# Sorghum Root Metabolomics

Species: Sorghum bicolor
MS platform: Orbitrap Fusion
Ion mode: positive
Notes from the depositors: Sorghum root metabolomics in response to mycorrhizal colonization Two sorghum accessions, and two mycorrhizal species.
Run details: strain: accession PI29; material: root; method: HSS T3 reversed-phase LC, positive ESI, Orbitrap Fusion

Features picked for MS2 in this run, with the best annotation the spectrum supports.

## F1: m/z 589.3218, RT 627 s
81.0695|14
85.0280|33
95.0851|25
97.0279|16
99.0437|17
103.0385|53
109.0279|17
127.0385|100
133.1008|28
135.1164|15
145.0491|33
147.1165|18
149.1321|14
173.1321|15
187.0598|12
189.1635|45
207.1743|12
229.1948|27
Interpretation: Ion formula C29H49O12+; adduct and structure open.
Assigned peaks: 229.1948 C17H25+; 207.1743 C14H23O+; 189.1635 C14H21+; 187.0598 C8H11O5+; 173.1321 C13H17+; 149.1321 C11H17+; 147.1165 C11H15+; 145.0491 C6H9O4+; 135.1164 C10H15+; 133.1008 C10H13+; 127.0385 C6H7O3+; 109.0279 C6H5O2+; 103.0385 C4H7O3+; 99.0437 C5H7O2+; 97.0279 C5H5O2+; 95.0851 C7H11+; 85.0280 C4H5O2+; 81.0695 C6H9+

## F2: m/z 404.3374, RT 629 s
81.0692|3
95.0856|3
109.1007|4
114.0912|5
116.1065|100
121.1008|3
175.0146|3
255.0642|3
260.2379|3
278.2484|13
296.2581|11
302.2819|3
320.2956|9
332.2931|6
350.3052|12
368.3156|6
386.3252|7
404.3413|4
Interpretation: C22H46NO5+; most likely C22H45NO5 as [M+H]+. No structure assigned.
Assigned peaks: 386.3252 C22H44NO4+ (loss of H2O); 368.3156 C22H42NO3+ (loss of 2 H2O); 350.3052 C22H40NO2+ (loss of 3 H2O); 332.2931 C22H38NO+ (loss of H8O4); 116.1065 C6H14NO+; 114.0912 C6H12NO+

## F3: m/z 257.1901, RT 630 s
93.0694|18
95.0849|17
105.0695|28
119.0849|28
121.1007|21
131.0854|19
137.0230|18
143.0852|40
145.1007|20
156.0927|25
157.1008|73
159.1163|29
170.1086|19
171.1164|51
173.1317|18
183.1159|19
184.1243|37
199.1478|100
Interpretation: Ion formula C18H25O+; adduct and structure open.
Assigned peaks: 199.1478 C15H19+ (loss of C3H6O); 184.1243 C14H16+•; 183.1159 C14H15+ (loss of C4H10O); 173.1317 C13H17+ (loss of C5H8O); 171.1164 C13H15+ (loss of C5H10O); 170.1086 C13H14+•; 159.1163 C12H15+ (loss of C6H10O); 157.1008 C12H13+; 156.0927 C12H12+•; 145.1007 C11H13+; 143.0852 C11H11+; 131.0854 C10H11+; 121.1007 C9H13+; 119.0849 C9H11+; 105.0695 C8H9+; 95.0849 C7H11+; 93.0694 C7H9+

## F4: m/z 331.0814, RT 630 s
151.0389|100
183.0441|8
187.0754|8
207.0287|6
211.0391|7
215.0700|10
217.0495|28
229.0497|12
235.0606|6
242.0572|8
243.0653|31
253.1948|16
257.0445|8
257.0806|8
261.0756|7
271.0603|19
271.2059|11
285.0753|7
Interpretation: Ion formula C17H15O7+; adduct and structure open.
Assigned peaks: 285.0753 C16H13O5+ (loss of CH2O2); 261.0756 C14H13O5+ (loss of C3H2O2); 257.0806 C15H13O4+ (loss of C2H2O3); 257.0445 C14H9O5+ (loss of C3H6O2); 243.0653 C14H11O4+ (loss of C3H4O3); 229.0497 C13H9O4+; 217.0495 C12H9O4+; 215.0700 C13H11O3+; 211.0391 C13H7O3+; 207.0287 C10H7O5+; 187.0754 C12H11O2+; 183.0441 C12H7O2+; 151.0389 C8H7O3+

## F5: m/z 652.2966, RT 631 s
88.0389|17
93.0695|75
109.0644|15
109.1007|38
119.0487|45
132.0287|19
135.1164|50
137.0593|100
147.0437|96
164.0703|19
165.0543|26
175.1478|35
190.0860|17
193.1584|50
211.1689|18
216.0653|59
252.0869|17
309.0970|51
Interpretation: Ion formula C32H46NO13+; adduct and structure open.
Assigned peaks: 216.0653 C12H10NO3+; 211.1689 C13H23O2+; 193.1584 C13H21O+; 190.0860 C11H12NO2+; 175.1478 C13H19+; 165.0543 C9H9O3+; 164.0703 C9H10NO2+; 147.0437 C9H7O2+; 137.0593 C8H9O2+; 135.1164 C10H15+; 132.0287 C4H6NO4+; 119.0487 C8H7O+; 109.1007 C8H13+; 109.0644 C7H9O+; 93.0695 C7H9+; 88.0389 C3H6NO2+

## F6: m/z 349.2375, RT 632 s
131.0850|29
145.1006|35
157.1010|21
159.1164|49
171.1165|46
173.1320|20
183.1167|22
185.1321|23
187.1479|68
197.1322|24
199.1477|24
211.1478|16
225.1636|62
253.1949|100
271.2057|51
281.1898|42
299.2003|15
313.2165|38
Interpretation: Ion formula C21H33O4+; adduct and structure open.
Assigned peaks: 299.2003 C20H27O2+ (loss of CH6O2); 281.1898 C20H25O+ (loss of CH8O3); 271.2057 C19H27O+ (loss of C2H6O3); 253.1949 C19H25+ (loss of C2H8O4); 199.1477 C15H19+; 187.1479 C14H19+; 185.1321 C14H17+; 183.1167 C14H15+; 173.1320 C13H17+; 171.1165 C13H15+; 159.1164 C12H15+; 157.1010 C12H13+; 145.1006 C11H13+; 131.0850 C10H11+

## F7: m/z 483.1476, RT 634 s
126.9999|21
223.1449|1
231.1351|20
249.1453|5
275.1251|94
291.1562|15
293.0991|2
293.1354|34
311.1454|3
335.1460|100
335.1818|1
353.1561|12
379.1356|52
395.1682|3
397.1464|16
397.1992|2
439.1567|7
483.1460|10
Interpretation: C20H28NaO12+; most likely C20H28O12 as [M+Na]+. No structure assigned.
Assigned peaks: 483.1460 C20H28NaO12+ precursor; 439.1567 C19H28NaO10+ (loss of CO2); 397.1464 C17H26NaO9+ (loss of C3H2O3); 379.1356 C17H24NaO8+; 353.1561 C16H26NaO7+; 335.1460 C16H24NaO6+; 293.1354 C14H22NaO5+; 291.1562 C15H24NaO4+; 275.1251 C14H20NaO4+; 249.1453 C13H22NaO3+; 231.1351 C13H20NaO2+; 126.9999 C3H4NaO4+

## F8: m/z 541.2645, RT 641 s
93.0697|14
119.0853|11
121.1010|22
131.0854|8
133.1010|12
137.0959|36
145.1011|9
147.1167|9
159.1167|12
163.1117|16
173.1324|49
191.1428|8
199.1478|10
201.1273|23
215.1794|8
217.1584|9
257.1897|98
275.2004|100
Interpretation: Ion formula C27H41O11+; adduct and structure open.
Assigned peaks: 275.2004 C18H27O2+; 257.1897 C18H25O+; 217.1584 C15H21O+; 215.1794 C16H23+; 201.1273 C14H17O+; 199.1478 C15H19+; 191.1428 C13H19O+; 173.1324 C13H17+; 163.1117 C11H15O+; 159.1167 C12H15+; 147.1167 C11H15+; 145.1011 C11H13+; 137.0959 C9H13O+; 133.1010 C10H13+; 131.0854 C10H11+; 121.1010 C9H13+; 119.0853 C9H11+; 93.0697 C7H9+

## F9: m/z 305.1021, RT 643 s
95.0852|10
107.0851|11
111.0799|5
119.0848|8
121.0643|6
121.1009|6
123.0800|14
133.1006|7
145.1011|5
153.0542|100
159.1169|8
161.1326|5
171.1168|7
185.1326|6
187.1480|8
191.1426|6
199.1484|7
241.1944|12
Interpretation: Ion formula C16H17O6+; adduct and structure open.
Assigned peaks: 171.1168 C13H15+; 159.1169 C12H15+; 153.0542 C8H9O3+; 145.1011 C11H13+; 133.1006 C10H13+; 123.0800 C8H11O+; 121.1009 C9H13+; 121.0643 C8H9O+; 119.0848 C9H11+; 111.0799 C7H11O+; 107.0851 C8H11+; 95.0852 C7H11+

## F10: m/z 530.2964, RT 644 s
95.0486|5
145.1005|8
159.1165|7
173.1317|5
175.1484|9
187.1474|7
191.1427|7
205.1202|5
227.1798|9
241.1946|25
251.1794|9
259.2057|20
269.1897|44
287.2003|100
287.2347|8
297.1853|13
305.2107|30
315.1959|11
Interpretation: C26H44NO10+; most likely C26H40O10 as [M+NH4]+. No structure assigned.
Assigned peaks: 305.2107 C19H29O3+; 287.2003 C19H27O2+; 269.1897 C19H25O+; 259.2057 C18H27O+; 251.1794 C19H23+; 241.1946 C18H25+; 191.1427 C13H19O+; 187.1474 C14H19+; 175.1484 C13H19+; 173.1317 C13H17+; 159.1165 C12H15+; 145.1005 C11H13+; 95.0486 C6H7O+

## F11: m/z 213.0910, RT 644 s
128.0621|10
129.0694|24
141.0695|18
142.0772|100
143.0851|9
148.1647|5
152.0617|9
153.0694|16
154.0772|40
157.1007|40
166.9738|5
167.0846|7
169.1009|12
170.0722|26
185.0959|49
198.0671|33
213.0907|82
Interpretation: Ion formula C14H13O2+; adduct and structure open.
Assigned peaks: 213.0907 C14H13O2+ precursor; 198.0671 C13H10O2+•; 185.0959 C13H13O+ (loss of CO); 170.0722 C12H10O+•; 169.1009 C13H13+ (loss of CO2); 167.0846 C13H11+ (loss of CH2O2); 157.1007 C12H13+ (loss of C2O2); 154.0772 C12H10+•; 153.0694 C12H9+ (loss of C2H4O2); 143.0851 C11H11+ (loss of C3H2O2); 142.0772 C11H10+•; 141.0695 C11H9+ (loss of C3H4O2); 129.0694 C10H9+ (loss of C4H4O2)

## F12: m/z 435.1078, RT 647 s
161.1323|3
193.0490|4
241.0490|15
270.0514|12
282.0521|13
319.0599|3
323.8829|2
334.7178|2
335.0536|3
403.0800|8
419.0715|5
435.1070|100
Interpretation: Level 4: C24H18O8 | [M+H]+.
Assigned peaks: 435.1070 C24H19O8+ precursor; 403.0800 C23H15O7+ (loss of CH4O); 335.0536 C19H11O6+; 319.0599 C19H11O5+; 282.0521 C16H10O5+•; 270.0514 C15H10O5+•; 241.0490 C14H9O4+; 193.0490 C10H9O4+

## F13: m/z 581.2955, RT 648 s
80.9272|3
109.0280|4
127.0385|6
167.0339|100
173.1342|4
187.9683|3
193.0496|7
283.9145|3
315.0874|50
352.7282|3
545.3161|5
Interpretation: Ion formula C30H45O11+; adduct and structure open. This ion alone may not settle the call.
Assigned peaks: 193.0496 C10H9O4+; 167.0339 C8H7O4+; 127.0385 C6H7O3+; 109.0280 C6H5O2+

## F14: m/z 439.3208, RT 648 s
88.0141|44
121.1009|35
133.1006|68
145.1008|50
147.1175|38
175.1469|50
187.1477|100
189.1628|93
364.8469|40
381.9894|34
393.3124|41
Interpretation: Ion formula C29H43O3+; adduct and structure open.
Assigned peaks: 189.1628 C14H21+; 187.1477 C14H19+; 175.1469 C13H19+; 145.1008 C11H13+; 133.1006 C10H13+; 121.1009 C9H13+

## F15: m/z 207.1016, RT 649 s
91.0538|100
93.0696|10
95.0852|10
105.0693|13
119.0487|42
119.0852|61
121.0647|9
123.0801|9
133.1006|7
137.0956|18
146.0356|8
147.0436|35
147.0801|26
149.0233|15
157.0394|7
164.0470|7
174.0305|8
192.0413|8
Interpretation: Ion formula C12H15O3+; adduct and structure open.
Assigned peaks: 149.0233 C8H5O3+ (loss of C4H10); 147.0801 C10H11O+ (loss of C2H4O2); 147.0436 C9H7O2+ (loss of C3H8O); 137.0956 C9H13O+ (loss of C3H2O2); 133.1006 C10H13+ (loss of C2H2O3); 123.0801 C8H11O+ (loss of C4H4O2); 121.0647 C8H9O+ (loss of C4H6O2); 119.0852 C9H11+ (loss of C3H4O3); 119.0487 C8H7O+ (loss of C4H8O2); 105.0693 C8H9+; 95.0852 C7H11+; 93.0696 C7H9+; 91.0538 C7H7+

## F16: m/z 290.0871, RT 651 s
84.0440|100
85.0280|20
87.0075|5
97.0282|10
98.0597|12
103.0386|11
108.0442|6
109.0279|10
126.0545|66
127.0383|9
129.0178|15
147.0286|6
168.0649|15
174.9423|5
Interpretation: Ion formula C11H16NO8+; adduct and structure open.
Assigned peaks: 168.0649 C8H10NO3+; 147.0286 C5H7O5+; 129.0178 C5H5O4+; 127.0383 C6H7O3+; 126.0545 C6H8NO2+; 109.0279 C6H5O2+; 108.0442 C6H6NO+; 103.0386 C4H7O3+; 98.0597 C5H8NO+; 97.0282 C5H5O2+; 87.0075 C3H3O3+; 85.0280 C4H5O2+; 84.0440 C4H6NO+

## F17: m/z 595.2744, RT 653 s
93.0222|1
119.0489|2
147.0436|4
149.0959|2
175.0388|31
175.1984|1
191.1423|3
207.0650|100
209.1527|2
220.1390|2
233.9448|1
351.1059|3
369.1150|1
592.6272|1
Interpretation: Ion formula C30H43O12+; adduct and structure open.
Assigned peaks: 207.0650 C11H11O4+; 175.0388 C10H7O3+; 147.0436 C9H7O2+

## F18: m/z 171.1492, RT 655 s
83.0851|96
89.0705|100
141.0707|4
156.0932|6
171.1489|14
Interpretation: C9H19N2O+; most likely C9H18N2O as [M+H]+. No structure assigned.
Assigned peaks: 171.1489 C9H19N2O+ precursor; 89.0705 C3H9N2O+ (loss of C6H10); 83.0851 C6H11+ (loss of C3H8N2O)
Possible structures for C9H18N2O [M+H]+ (probability): 1-Cyclohexyl-3-ethylurea, CCNC(=O)NC1CCCCC1: 0.40; 3-Cyclohexyl-1,1-dimethylurea, CN(C)C(=O)NC1CCCCC1: 0.03; other: 0.57

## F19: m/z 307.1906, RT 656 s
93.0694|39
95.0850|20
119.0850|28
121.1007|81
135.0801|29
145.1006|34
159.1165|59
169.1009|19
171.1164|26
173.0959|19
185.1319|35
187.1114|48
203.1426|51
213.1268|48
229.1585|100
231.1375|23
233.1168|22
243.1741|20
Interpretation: Ion formula C18H27O4+; adduct and structure open.
Assigned peaks: 243.1741 C17H23O+ (loss of CH2O2 + H2O); 233.1168 C14H17O3+ (loss of C4H10O); 231.1375 C15H19O2+ (loss of C3H8O2); 229.1585 C16H21O+ (loss of C2H6O3); 213.1268 C15H17O+ (loss of C3H10O3); 203.1426 C14H19O+; 187.1114 C13H15O+; 185.1319 C14H17+; 173.0959 C12H13O+; 171.1164 C13H15+; 159.1165 C12H15+; 145.1006 C11H13+; 135.0801 C9H11O+; 121.1007 C9H13+; 119.0850 C9H11+; 95.0850 C7H11+; 93.0694 C7H9+

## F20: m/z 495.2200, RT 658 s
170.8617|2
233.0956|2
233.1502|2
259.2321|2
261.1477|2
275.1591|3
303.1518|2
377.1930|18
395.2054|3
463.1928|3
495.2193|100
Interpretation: C23H36NaO10+; most likely C23H36O10 as [M+Na]+. No structure assigned.
Assigned peaks: 495.2193 C23H36NaO10+ precursor; 463.1928 C22H32NaO9+ (loss of CH4O); 395.2054 C21H31O7+; 377.1930 C19H30NaO6+; 261.1477 C16H21O3+; 233.1502 C13H22NaO2+; 233.0956 C17H13O+

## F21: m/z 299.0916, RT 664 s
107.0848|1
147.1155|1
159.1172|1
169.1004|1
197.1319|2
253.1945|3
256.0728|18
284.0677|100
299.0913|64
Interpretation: C17H15O5+; most likely C17H14O5 as [M+H]+. No structure assigned. Class: Flavonoids.
Assigned peaks: 299.0913 C17H15O5+ precursor; 284.0677 C16H12O5+•; 256.0728 C15H12O4+•
Possible structures for C17H14O5 [M+H]+ (probability): Apigenin dimethyl ether, COc1ccc(-c2cc(=O)c3c(O)cc(OC)cc3o2)cc1: 0.12; other: 0.88

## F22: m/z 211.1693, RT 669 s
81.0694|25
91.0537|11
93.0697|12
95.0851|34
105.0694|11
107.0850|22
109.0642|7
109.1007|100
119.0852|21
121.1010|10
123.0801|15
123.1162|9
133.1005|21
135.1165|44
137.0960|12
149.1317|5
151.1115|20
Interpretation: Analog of gamma-Undecalactone (CCCCCCCC1CCC(=O)O1); mass difference +26.0157, +C2H2. (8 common, 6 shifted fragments) Formula C13H22O2, [M+H]+. Probably C2H2 more (two carbons and a double bond); the site is not known. The scaffold is a hypothesis.
Assigned peaks: 151.1115 C10H15O+ (loss of C3H8O); 149.1317 C11H17+ (loss of C2H6O2); 137.0960 C9H13O+ (loss of C4H10O); 135.1165 C10H15+ (loss of C3H8O2); 133.1005 C10H13+ (loss of C3H10O2); 123.1162 C9H15+ (loss of C4H8O2); 123.0801 C8H11O+ (loss of C5H12O); 121.1010 C9H13+ (loss of C4H10O2); 109.1007 C8H13+; 107.0850 C8H11+; 105.0694 C8H9+; 95.0851 C7H11+; 93.0697 C7H9+; 91.0537 C7H7+; 81.0694 C6H9+

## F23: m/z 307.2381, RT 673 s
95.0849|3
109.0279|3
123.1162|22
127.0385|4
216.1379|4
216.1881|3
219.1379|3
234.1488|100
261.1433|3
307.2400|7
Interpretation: Ion formula C18H31N2O2+; adduct and structure open.
Assigned peaks: 307.2400 C18H31N2O2+ precursor; 234.1488 C14H20NO2+ (loss of C4H11N); 123.1162 C9H15+
Possible structures for C18H30N2O2 [M+H]+ (probability): CC1CCC2C(=O)N(C3CC(C)(C)NC(C)(C)C3)C(=O)C2C1: 0.23; CC1CCCc2c1c(O)n(C1CC(C)(C)NC(C)(C)C1)c2O: 0.06; other: 0.71

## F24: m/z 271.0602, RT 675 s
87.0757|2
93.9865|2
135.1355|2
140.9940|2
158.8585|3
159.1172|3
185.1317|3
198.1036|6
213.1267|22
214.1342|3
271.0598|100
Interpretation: No confident match or formula.

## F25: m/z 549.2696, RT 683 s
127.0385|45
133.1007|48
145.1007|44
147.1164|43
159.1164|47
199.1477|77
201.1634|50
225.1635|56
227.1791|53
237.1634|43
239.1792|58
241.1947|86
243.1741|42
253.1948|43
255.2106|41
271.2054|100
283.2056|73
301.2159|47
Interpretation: Ion formula C29H41O10+; adduct and structure open.
Assigned peaks: 301.2159 C20H29O2+; 283.2056 C20H27O+; 271.2054 C19H27O+; 255.2106 C19H27+; 253.1948 C19H25+; 243.1741 C17H23O+; 241.1947 C18H25+; 239.1792 C18H23+; 237.1634 C18H21+; 227.1791 C17H23+; 225.1635 C17H21+; 201.1634 C15H21+; 199.1477 C15H19+; 159.1164 C12H15+; 147.1164 C11H15+; 145.1007 C11H13+; 133.1007 C10H13+; 127.0385 C6H7O3+

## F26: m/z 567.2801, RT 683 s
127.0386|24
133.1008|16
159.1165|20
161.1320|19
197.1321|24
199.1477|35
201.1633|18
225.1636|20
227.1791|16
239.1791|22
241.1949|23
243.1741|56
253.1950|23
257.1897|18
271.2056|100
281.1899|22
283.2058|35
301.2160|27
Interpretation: Ion formula C29H43O11+; adduct and structure open.
Assigned peaks: 301.2160 C20H29O2+; 281.1899 C20H25O+; 271.2056 C19H27O+; 257.1897 C18H25O+; 253.1950 C19H25+; 243.1741 C17H23O+; 241.1949 C18H25+; 239.1791 C18H23+; 227.1791 C17H23+; 225.1636 C17H21+; 201.1633 C15H21+; 199.1477 C15H19+; 197.1321 C15H17+; 161.1320 C12H17+; 159.1165 C12H15+; 133.1008 C10H13+; 127.0386 C6H7O3+

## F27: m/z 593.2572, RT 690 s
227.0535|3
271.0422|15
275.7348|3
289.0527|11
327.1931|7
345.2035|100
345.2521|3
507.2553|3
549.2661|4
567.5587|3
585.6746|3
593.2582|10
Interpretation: C28H42NaO12+; most likely C28H42O12 as [M+Na]+. No structure assigned.
Assigned peaks: 593.2582 C28H42NaO12+ precursor; 549.2661 C27H42NaO10+ (loss of CO2); 345.2035 C19H30NaO4+; 289.0527 C9H14NaO9+; 271.0422 C9H12NaO8+

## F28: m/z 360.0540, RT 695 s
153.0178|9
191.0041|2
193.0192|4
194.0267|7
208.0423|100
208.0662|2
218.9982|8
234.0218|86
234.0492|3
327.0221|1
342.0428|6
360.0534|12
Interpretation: C17H14NO6S+; most likely C17H13NO6S as [M+H]+. No structure assigned.
Assigned peaks: 360.0534 C17H14NO6S+ precursor; 342.0428 C17H12NO5S+ (loss of H2O); 234.0218 C11H8NO3S+; 208.0423 C10H10NO2S+; 194.0267 C9H8NO2S+; 153.0178 C7H5O4+

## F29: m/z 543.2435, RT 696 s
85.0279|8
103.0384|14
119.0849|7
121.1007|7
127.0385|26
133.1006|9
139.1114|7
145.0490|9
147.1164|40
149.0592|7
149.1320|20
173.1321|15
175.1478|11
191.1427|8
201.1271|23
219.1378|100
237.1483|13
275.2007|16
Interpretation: Ion formula C26H39O12+; adduct and structure open.
Assigned peaks: 237.1483 C14H21O3+; 219.1378 C14H19O2+; 201.1271 C14H17O+; 191.1427 C13H19O+; 175.1478 C13H19+; 173.1321 C13H17+; 149.1320 C11H17+; 149.0592 C9H9O2+; 147.1164 C11H15+; 145.0490 C6H9O4+; 139.1114 C9H15O+; 133.1006 C10H13+; 127.0385 C6H7O3+; 121.1007 C9H13+; 119.0849 C9H11+; 103.0384 C4H7O3+; 85.0279 C4H5O2+
